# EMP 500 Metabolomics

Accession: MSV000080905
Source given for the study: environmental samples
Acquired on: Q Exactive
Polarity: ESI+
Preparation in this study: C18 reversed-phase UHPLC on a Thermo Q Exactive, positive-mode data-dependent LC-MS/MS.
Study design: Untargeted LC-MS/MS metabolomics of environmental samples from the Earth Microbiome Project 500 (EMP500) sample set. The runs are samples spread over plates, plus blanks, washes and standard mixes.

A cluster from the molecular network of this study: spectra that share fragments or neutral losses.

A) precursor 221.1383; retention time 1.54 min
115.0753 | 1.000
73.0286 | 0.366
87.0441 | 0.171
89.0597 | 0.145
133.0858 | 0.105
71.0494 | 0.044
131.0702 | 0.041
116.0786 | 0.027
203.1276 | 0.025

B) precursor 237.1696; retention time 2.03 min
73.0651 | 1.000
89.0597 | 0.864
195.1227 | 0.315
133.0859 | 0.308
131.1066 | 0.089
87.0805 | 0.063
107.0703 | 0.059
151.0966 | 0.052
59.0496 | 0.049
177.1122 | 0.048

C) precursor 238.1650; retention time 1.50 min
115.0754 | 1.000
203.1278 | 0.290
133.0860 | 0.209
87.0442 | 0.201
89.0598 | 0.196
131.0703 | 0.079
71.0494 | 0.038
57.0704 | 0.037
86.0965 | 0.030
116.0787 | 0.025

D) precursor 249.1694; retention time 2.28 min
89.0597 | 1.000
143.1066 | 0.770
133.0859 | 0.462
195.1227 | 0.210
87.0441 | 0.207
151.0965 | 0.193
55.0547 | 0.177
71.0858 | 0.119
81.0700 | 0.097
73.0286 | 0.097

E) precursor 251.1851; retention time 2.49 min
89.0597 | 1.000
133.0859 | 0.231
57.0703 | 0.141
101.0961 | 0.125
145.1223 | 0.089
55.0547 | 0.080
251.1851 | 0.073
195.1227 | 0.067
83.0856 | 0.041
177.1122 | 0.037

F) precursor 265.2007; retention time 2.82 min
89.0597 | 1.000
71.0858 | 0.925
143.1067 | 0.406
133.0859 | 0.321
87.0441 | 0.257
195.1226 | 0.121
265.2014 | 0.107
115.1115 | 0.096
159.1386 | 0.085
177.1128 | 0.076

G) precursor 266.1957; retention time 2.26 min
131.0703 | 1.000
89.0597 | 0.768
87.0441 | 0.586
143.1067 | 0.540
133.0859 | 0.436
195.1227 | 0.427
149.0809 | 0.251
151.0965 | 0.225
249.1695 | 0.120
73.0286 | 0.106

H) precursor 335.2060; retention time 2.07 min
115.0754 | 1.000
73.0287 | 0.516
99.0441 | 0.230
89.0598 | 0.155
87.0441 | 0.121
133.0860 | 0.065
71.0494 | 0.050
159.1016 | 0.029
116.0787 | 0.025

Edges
F vs E: delta m/z 14.0156, +CH2
E vs B: delta m/z 14.0155, +CH2
E vs D: delta m/z 2.0156, +H2
G vs D: delta m/z 17.0263, +H3N
G vs C: delta m/z 28.0308, +C2H4
C vs A: delta m/z 17.0266, +H3N
H vs A: delta m/z 114.0677, +C6H10O2

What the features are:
E: Fragments: 89.0597 C4H9O2+, 57.0703 C4H9+. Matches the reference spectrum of Tetraethyleneglycol monobutyl ether. Formula C12H26O5, ion [M+H]+, structure O(CCO)CCOCCOCCOCCCC.
F: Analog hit: Tetraethyleneglycol monobutyl ether | CCCCOCCOCCOCCOCCO | [M+H]+ | delta +14.0157 | +CH2. That gives C13H28O5 ([M+H]+). The scaffold is a hypothesis.
B: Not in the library, but it fragments like Tetraethyleneglycol monobutyl ether (CCCCOCCOCCOCCOCCO) offset by -14.0157 = -CH2. Ion C11H25O5+, neutral C11H24O5. The formula is firmer than the structure.
D: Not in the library, but it fragments like Tetraethyleneglycol monobutyl ether (CCCCOCCOCCOCCOCCO) offset by -2.0157 = -H2. So [M+H]+ of C12H24O5. The scaffold is a hypothesis.
G: Fragment formulas: 131.0703 C6H11O3+, 89.0597 C4H9O2+. Likely formula C12H24O5 ([M+NH4]+, ion C12H28NO5+). Class: Organooxygen compounds. (p = 0.98)
C: Likely formula C10H20O5 ([M+NH4]+, ion C10H24NO5+). Class: Organooxygen compounds.
A: Likely formula C10H20O5 ([M+H]+, ion C10H21O5+).
H: Likely formula C16H30O7 ([M+H]+, ion C16H31O7+).
